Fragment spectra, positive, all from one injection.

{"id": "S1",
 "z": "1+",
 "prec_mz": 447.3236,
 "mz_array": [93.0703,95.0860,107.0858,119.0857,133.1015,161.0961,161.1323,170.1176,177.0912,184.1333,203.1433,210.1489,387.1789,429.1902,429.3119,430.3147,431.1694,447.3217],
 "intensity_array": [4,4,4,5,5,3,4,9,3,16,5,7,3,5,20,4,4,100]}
Tentative composition C26H43N2O4+. RT 7.5 min.
Peak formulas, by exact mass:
447.3217 precursor
429.3119 C26H41N2O3+
210.1489 C12H20NO2+
203.1433 C14H19O+
184.1333 C10H18NO2+
177.0912 C11H13O2+
170.1176 C9H16NO2+
161.1323 C12H17+
161.0961 C11H13O+
133.1015 C10H13+
119.0857 C9H11+
107.0858 C8H11+
95.0860 C7H11+
93.0703 C7H9+

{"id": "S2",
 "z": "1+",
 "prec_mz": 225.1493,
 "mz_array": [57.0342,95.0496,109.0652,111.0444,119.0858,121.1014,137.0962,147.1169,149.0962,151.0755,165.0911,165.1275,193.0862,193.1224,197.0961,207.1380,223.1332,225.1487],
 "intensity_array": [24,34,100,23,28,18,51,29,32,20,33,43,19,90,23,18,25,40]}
Likely formula C13H20O3 ([M+H]+, ion C13H21O3+). RT 7.6 min.
Peak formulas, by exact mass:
225.1487 precursor
207.1380 C13H19O2+
193.1224 C12H17O2+
165.1275 C11H17O+
165.0911 C10H13O2+
151.0755 C9H11O2+
149.0962 C10H13O+
147.1169 C11H15+
137.0962 C9H13O+
119.0858 C9H11+
111.0444 C6H7O2+
109.0652 C7H9O+
95.0496 C6H7O+
57.0342 C3H5O+

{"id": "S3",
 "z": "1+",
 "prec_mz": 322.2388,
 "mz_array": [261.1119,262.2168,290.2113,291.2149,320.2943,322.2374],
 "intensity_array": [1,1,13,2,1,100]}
Likely formula C19H31NO3 ([M+H]+, ion C19H32NO3+). RT 7.6 min.
Peak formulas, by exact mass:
322.2374 precursor
290.2113 C18H28NO2+
262.2168 C17H28NO+

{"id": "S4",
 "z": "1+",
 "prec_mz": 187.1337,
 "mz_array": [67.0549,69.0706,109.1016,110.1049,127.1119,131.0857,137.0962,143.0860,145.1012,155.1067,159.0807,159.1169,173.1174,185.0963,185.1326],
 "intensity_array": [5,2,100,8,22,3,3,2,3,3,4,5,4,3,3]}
The ion is C10H19O3+. RT 7.4 min.
Peak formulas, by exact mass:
127.1119 C8H15O+
109.1016 C8H13+
67.0549 C5H7+

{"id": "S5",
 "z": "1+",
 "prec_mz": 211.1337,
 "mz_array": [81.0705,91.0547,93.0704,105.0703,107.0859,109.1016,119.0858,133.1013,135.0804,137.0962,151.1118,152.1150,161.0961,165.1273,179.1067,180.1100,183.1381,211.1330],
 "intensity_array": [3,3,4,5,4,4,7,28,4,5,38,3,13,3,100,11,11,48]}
Level 3: related to the [M+H]+ ion of Methyl jasmonate, CCC=CCC1C(=O)CCC1CC(=O)OC, with -CH2 (-14.0157 Da). Ion C12H19O3+, neutral C12H18O3. Probably one CH2 fewer (demethylated form or lower homolog); the site is not known. The formula is firmer than the structure. RT 7.4 min.
Peak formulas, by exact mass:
211.1330 precursor
179.1067 C11H15O2+
165.1273 C11H17O+
161.0961 C11H13O+
151.1118 C10H15O+
137.0962 C9H13O+
135.0804 C9H11O+
133.1013 C10H13+
119.0858 C9H11+
109.1016 C8H13+
107.0859 C8H11+
105.0703 C8H9+
93.0704 C7H9+
91.0547 C7H7+
81.0705 C6H9+

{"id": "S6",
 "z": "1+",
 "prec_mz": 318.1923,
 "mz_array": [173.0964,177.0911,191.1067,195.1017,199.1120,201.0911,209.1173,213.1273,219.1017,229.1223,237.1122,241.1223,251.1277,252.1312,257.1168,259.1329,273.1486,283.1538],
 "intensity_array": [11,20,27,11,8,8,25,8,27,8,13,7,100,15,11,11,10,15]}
Likely formula C15H24O6 ([M+NH4]+, ion C15H28NO6+). RT 7.4 min.
Peak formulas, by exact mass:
283.1538 C15H23O5+
251.1277 C14H19O4+
237.1122 C13H17O4+
229.1223 C15H17O2+
219.1017 C13H15O3+
209.1173 C12H17O3+
201.0911 C13H13O2+
199.1120 C14H15O+
191.1067 C12H15O2+
173.0964 C12H13O+

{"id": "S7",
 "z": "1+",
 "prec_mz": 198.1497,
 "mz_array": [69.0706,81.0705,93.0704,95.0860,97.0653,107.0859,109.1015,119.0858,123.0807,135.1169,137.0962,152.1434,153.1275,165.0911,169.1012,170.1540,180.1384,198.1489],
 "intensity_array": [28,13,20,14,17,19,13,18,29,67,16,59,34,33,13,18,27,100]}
The ion is C11H20NO2+. RT 7.5 min.
Peak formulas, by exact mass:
198.1489 precursor
180.1384 C11H18NO+
170.1540 C10H20NO+
153.1275 C10H17O+
152.1434 C10H18N+
137.0962 C9H13O+
135.1169 C10H15+
123.0807 C8H11O+
119.0858 C9H11+
109.1015 C8H13+
107.0859 C8H11+
97.0653 C6H9O+
95.0860 C7H11+
93.0704 C7H9+
81.0705 C6H9+
69.0706 C5H9+

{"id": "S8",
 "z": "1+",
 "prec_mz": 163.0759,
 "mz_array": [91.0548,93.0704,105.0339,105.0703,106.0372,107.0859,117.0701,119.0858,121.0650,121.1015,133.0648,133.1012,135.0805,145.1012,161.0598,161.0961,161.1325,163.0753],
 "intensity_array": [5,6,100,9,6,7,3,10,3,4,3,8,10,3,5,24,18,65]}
The ion is C10H11O2+. RT 7.6 min.
Peak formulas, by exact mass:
163.0753 precursor
135.0805 C9H11O+
119.0858 C9H11+
107.0859 C8H11+
105.0703 C8H9+
105.0339 C7H5O+
93.0704 C7H9+
91.0548 C7H7+
Possible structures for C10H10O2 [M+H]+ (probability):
20% Allyl benzoate, C=CCOC(=O)c1ccccc1
10% Benzoylacetone, CC(=O)CC(=O)c1ccccc1
6% cyclopropyl benzoate, O=C(OC1CC1)c1ccccc1
64% none of these

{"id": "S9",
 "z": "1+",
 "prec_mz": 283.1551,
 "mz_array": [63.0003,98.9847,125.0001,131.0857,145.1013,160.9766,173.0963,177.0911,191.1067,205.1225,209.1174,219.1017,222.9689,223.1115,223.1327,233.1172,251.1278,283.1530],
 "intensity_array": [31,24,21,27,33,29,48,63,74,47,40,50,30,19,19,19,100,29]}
Likely formula C15H22O5 ([M+H]+, ion C15H23O5+). RT 7.4 min.
Peak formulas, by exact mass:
283.1530 precursor
251.1278 C14H19O4+
233.1172 C14H17O3+
223.1327 C13H19O3+
219.1017 C13H15O3+
209.1174 C12H17O3+
205.1225 C13H17O2+
191.1067 C12H15O2+
177.0911 C11H13O2+
173.0963 C12H13O+
145.1013 C11H13+
131.0857 C10H11+

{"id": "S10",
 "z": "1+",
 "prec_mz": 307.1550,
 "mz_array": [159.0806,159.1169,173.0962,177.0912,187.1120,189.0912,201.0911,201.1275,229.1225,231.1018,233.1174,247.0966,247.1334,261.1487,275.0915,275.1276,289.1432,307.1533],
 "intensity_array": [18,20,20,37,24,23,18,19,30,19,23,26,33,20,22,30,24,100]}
Likely formula C17H22O5 ([M+H]+, ion C17H23O5+). RT 7.6 min.
Peak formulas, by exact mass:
307.1533 precursor
289.1432 C17H21O4+
275.1276 C16H19O4+
261.1487 C16H21O3+
247.1334 C15H19O3+
247.0966 C14H15O4+
233.1174 C14H17O3+
231.1018 C14H15O3+
229.1225 C15H17O2+
201.1275 C14H17O+
201.0911 C13H13O2+
189.0912 C12H13O2+
187.1120 C13H15O+
177.0912 C11H13O2+
173.0962 C12H13O+
159.1169 C12H15+
159.0806 C11H11O+

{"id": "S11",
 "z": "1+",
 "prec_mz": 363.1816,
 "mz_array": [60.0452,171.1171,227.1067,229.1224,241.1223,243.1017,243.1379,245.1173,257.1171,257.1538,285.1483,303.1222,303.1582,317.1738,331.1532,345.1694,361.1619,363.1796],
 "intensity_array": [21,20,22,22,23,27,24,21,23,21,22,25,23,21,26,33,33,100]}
Likely formula C20H26O6 ([M+H]+, ion C20H27O6+). RT 7.4 min.
Peak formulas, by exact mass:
363.1796 precursor
345.1694 C20H25O5+
331.1532 C19H23O5+
317.1738 C19H25O4+
303.1582 C18H23O4+
303.1222 C17H19O5+
285.1483 C18H21O3+
257.1538 C17H21O2+
257.1171 C16H17O3+
245.1173 C15H17O3+
243.1379 C16H19O2+
243.1017 C15H15O3+
241.1223 C16H17O2+
229.1224 C15H17O2+
227.1067 C15H15O2+
171.1171 C13H15+

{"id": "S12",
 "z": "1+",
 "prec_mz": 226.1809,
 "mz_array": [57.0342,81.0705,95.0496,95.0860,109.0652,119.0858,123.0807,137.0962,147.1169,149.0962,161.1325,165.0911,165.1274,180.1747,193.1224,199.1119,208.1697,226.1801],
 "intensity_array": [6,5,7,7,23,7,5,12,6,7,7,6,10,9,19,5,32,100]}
The ion is C13H24NO2+. RT 7.6 min.
Peak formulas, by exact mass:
226.1801 precursor
208.1697 C13H22NO+
180.1747 C12H22N+
165.1274 C11H17O+
161.1325 C12H17+
149.0962 C10H13O+
147.1169 C11H15+
137.0962 C9H13O+
123.0807 C8H11O+
119.0858 C9H11+
109.0652 C7H9O+
95.0860 C7H11+
95.0496 C6H7O+
81.0705 C6H9+
57.0342 C3H5O+

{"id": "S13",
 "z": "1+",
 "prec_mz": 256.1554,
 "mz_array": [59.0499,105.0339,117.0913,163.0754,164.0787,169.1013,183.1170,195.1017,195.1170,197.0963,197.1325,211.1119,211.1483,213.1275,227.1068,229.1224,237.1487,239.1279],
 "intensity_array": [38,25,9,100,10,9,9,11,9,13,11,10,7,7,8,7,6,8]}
Likely formula C13H18O4 ([M+NH4]+, ion C13H22NO4+). RT 7.6 min.
Peak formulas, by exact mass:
239.1279 C13H19O4+
195.1017 C11H15O3+
163.0754 C10H11O2+
117.0913 C6H13O2+
105.0339 C7H5O+
59.0499 C3H7O+

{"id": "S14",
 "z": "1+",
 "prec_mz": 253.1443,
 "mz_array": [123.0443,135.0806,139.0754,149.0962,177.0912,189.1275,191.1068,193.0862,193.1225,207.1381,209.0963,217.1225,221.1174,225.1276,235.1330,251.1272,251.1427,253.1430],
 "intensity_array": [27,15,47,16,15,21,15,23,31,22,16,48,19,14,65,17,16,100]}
The ion is C14H21O4+. RT 7.6 min.
Peak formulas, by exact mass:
253.1430 precursor
235.1330 C14H19O3+
221.1174 C13H17O3+
217.1225 C14H17O2+
207.1381 C13H19O2+
193.1225 C12H17O2+
193.0862 C11H13O3+
191.1068 C12H15O2+
189.1275 C13H17O+
177.0912 C11H13O2+
149.0962 C10H13O+
139.0754 C8H11O2+
135.0806 C9H11O+
123.0443 C7H7O2+

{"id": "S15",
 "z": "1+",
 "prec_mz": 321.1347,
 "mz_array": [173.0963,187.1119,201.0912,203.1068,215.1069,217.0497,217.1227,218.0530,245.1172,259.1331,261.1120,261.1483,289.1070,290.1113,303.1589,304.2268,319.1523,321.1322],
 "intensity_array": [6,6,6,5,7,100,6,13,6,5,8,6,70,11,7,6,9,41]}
Likely formula C17H20O6 ([M+H]+, ion C17H21O6+). RT 7.5 min.
Peak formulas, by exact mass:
321.1322 precursor
289.1070 C16H17O5+
261.1120 C15H17O4+
259.1331 C16H19O3+
245.1172 C15H17O3+
217.1227 C14H17O2+
217.0497 C12H9O4+
215.1069 C14H15O2+
203.1068 C13H15O2+
201.0912 C13H13O2+
187.1119 C13H15O+
173.0963 C12H13O+

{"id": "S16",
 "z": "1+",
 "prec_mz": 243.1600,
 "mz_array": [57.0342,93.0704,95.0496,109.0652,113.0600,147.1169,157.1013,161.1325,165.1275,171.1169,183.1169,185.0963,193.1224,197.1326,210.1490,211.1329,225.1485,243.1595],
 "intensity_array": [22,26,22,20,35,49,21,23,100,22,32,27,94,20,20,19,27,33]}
Likely formula C13H22O4 ([M+H]+, ion C13H23O4+). RT 7.6 min.
Peak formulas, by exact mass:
243.1595 precursor
225.1485 C13H21O3+
211.1329 C12H19O3+
193.1224 C12H17O2+
171.1169 C13H15+
165.1275 C11H17O+
161.1325 C12H17+
157.1013 C12H13+
147.1169 C11H15+
113.0600 C6H9O2+
109.0652 C7H9O+
95.0496 C6H7O+
93.0704 C7H9+
57.0342 C3H5O+

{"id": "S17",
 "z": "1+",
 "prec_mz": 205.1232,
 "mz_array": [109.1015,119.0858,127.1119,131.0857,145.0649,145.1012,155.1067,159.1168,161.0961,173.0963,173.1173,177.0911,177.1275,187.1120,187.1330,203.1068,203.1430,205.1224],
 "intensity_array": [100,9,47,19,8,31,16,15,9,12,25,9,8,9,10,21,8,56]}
The ion is C13H17O2+. RT 7.4 min.
Peak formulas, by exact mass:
205.1224 precursor
187.1120 C13H15O+
177.1275 C12H17O+
177.0911 C11H13O2+
173.0963 C12H13O+
161.0961 C11H13O+
159.1168 C12H15+
155.1067 C9H15O2+
145.1012 C11H13+
145.0649 C10H9O+
131.0857 C10H11+
119.0858 C9H11+
109.1015 C8H13+

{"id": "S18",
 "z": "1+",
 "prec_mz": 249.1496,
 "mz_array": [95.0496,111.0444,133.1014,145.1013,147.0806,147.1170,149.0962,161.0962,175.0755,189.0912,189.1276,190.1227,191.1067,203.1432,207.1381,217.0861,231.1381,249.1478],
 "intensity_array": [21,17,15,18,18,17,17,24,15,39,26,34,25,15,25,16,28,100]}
Likely formula C15H20O3 ([M+H]+, ion C15H21O3+). RT 7.5 min.
Peak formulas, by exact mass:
249.1478 precursor
231.1381 C15H19O2+
207.1381 C13H19O2+
203.1432 C14H19O+
191.1067 C12H15O2+
189.1276 C13H17O+
189.0912 C12H13O2+
175.0755 C11H11O2+
161.0962 C11H13O+
149.0962 C10H13O+
147.1170 C11H15+
147.0806 C10H11O+
145.1013 C11H13+
133.1014 C10H13+
111.0444 C6H7O2+
95.0496 C6H7O+

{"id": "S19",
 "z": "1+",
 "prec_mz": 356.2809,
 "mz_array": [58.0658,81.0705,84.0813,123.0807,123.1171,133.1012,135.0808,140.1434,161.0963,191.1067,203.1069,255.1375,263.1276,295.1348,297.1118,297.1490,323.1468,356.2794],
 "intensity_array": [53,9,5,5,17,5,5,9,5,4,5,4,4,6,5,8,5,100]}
The ion is C20H38NO4+. RT 7.6 min.
Peak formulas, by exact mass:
356.2794 precursor
191.1067 C12H15O2+
161.0963 C11H13O+
140.1434 C9H18N+
135.0808 C9H11O+
133.1012 C10H13+
123.1171 C9H15+
123.0807 C8H11O+
84.0813 C5H10N+
81.0705 C6H9+
58.0658 C3H8N+

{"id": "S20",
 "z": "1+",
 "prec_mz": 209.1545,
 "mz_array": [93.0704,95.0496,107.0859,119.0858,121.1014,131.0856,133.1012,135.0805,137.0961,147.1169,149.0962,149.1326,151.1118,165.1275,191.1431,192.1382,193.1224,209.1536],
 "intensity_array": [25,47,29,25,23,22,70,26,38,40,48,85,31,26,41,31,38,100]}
The ion is C13H21O2+. RT 7.6 min.
Peak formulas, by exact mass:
209.1536 precursor
193.1224 C12H17O2+
191.1431 C13H19O+
165.1275 C11H17O+
151.1118 C10H15O+
149.1326 C11H17+
149.0962 C10H13O+
147.1169 C11H15+
137.0961 C9H13O+
135.0805 C9H11O+
133.1012 C10H13+
131.0856 C10H11+
119.0858 C9H11+
107.0859 C8H11+
95.0496 C6H7O+
93.0704 C7H9+

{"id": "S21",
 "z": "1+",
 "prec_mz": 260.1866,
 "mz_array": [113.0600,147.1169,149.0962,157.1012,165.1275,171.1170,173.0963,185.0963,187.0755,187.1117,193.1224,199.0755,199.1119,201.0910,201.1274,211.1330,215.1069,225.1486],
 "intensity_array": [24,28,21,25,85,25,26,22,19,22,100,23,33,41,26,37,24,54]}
Likely formula C13H22O4 ([M+NH4]+, ion C13H26NO4+). RT 7.6 min.
Peak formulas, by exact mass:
225.1486 C13H21O3+
211.1330 C12H19O3+
193.1224 C12H17O2+
171.1170 C13H15+
165.1275 C11H17O+
157.1012 C12H13+
149.0962 C10H13O+
147.1169 C11H15+
113.0600 C6H9O2+

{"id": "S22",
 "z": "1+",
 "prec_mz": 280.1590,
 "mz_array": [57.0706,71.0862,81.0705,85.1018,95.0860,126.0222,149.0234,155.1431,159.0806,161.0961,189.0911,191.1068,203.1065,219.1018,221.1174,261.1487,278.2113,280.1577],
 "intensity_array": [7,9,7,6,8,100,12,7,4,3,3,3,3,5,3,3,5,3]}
Likely formula C12H25NO4S ([M+H]+, ion C12H26NO4S+). Class: Fatty Acyls. RT 7.5 min.
Peak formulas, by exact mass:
280.1577 precursor
155.1431 C10H19O+
126.0222 C2H8NO3S+
95.0860 C7H11+
85.1018 C6H13+
81.0705 C6H9+
71.0862 C5H11+
57.0706 C4H9+

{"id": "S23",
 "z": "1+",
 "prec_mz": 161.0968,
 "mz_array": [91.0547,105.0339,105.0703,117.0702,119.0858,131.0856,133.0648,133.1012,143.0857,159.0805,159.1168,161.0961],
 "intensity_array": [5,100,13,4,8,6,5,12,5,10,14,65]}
The ion is C11H13O+. RT 7.4 min.
Peak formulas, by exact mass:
161.0961 precursor
143.0857 C11H11+
133.1012 C10H13+
133.0648 C9H9O+
131.0856 C10H11+
119.0858 C9H11+
105.0703 C8H9+
105.0339 C7H5O+
91.0547 C7H7+

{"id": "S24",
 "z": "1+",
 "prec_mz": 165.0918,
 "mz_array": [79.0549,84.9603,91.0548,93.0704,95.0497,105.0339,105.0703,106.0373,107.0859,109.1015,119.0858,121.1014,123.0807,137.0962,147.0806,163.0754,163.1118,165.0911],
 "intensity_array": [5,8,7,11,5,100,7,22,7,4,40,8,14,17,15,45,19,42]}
The ion is C10H13O2+. RT 7.4 min.
Peak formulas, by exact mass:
165.0911 precursor
147.0806 C10H11O+
137.0962 C9H13O+
123.0807 C8H11O+
119.0858 C9H11+
107.0859 C8H11+
105.0703 C8H9+
105.0339 C7H5O+
95.0497 C6H7O+
93.0704 C7H9+
91.0548 C7H7+
79.0549 C6H7+

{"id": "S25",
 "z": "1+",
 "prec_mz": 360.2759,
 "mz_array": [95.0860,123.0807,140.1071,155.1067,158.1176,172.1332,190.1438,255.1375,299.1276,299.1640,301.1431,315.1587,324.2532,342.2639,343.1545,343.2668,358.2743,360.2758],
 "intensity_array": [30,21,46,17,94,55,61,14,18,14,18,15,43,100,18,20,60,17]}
The ion is C19H38NO5+. RT 7.5 min.
Peak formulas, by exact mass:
360.2758 precursor
342.2639 C19H36NO4+
324.2532 C19H34NO3+
190.1438 C9H20NO3+
172.1332 C9H18NO2+
158.1176 C8H16NO2+
155.1067 C9H15O2+
140.1071 C8H14NO+
123.0807 C8H11O+
95.0860 C7H11+

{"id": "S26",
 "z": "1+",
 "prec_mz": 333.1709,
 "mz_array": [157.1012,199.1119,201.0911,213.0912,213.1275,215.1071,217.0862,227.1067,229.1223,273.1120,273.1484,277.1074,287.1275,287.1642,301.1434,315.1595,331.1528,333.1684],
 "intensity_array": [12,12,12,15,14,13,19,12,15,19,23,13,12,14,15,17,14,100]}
The ion is C19H25O5+. RT 7.4 min.
Peak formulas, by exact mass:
333.1684 precursor
315.1595 C19H23O4+
301.1434 C18H21O4+
287.1642 C18H23O3+
287.1275 C17H19O4+
277.1074 C15H17O5+
273.1484 C17H21O3+
273.1120 C16H17O4+
229.1223 C15H17O2+
227.1067 C15H15O2+
217.0862 C13H13O3+
215.1071 C14H15O2+
213.1275 C15H17O+
213.0912 C14H13O2+
201.0911 C13H13O2+
199.1119 C14H15O+
157.1012 C12H13+

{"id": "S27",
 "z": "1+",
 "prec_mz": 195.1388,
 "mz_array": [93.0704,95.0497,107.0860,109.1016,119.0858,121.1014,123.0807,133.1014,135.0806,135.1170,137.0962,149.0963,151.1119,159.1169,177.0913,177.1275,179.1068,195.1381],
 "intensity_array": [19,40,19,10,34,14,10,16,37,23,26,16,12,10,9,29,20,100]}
The ion is C12H19O2+. RT 7.4 min.
Peak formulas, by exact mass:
195.1381 precursor
179.1068 C11H15O2+
177.1275 C12H17O+
159.1169 C12H15+
151.1119 C10H15O+
149.0963 C10H13O+
137.0962 C9H13O+
135.1170 C10H15+
135.0806 C9H11O+
133.1014 C10H13+
123.0807 C8H11O+
119.0858 C9H11+
109.1016 C8H13+
107.0860 C8H11+
95.0497 C6H7O+
93.0704 C7H9+

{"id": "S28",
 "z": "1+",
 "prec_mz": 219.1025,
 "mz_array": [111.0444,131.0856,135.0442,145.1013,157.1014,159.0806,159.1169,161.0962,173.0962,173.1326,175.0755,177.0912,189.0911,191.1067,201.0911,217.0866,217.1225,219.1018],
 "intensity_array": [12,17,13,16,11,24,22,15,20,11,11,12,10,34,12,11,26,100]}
The ion is C13H15O3+. RT 7.4 min.
Peak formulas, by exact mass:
219.1018 precursor
201.0911 C13H13O2+
191.1067 C12H15O2+
189.0911 C12H13O2+
177.0912 C11H13O2+
175.0755 C11H11O2+
173.0962 C12H13O+
161.0962 C11H13O+
159.0806 C11H11O+
157.1014 C12H13+
145.1013 C11H13+
135.0442 C8H7O2+
131.0856 C10H11+
111.0444 C6H7O2+

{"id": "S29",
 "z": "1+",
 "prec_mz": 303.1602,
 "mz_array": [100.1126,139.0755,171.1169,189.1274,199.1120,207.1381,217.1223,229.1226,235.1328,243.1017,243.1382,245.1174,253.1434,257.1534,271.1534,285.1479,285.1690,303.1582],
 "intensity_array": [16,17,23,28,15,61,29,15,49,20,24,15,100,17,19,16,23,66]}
The ion is C18H23O4+. RT 7.6 min.
Peak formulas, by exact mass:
303.1582 precursor
285.1479 C18H21O3+
257.1534 C17H21O2+
253.1434 C14H21O4+
245.1174 C15H17O3+
243.1382 C16H19O2+
243.1017 C15H15O3+
235.1328 C14H19O3+
229.1226 C15H17O2+
217.1223 C14H17O2+
207.1381 C13H19O2+
199.1120 C14H15O+
189.1274 C13H17O+
171.1169 C13H15+
139.0755 C8H11O2+

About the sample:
Listed for the study as a whole: Synechococcus, environmental samples
Acquired on: Q Exactive HF-X
Preparation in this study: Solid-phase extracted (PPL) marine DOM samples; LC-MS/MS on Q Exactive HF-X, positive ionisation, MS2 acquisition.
This injection: method: positive mode, MS2, Q Exactive HF-X
Study: DOM Interlab-LCMS 2021 - lab 18
Repository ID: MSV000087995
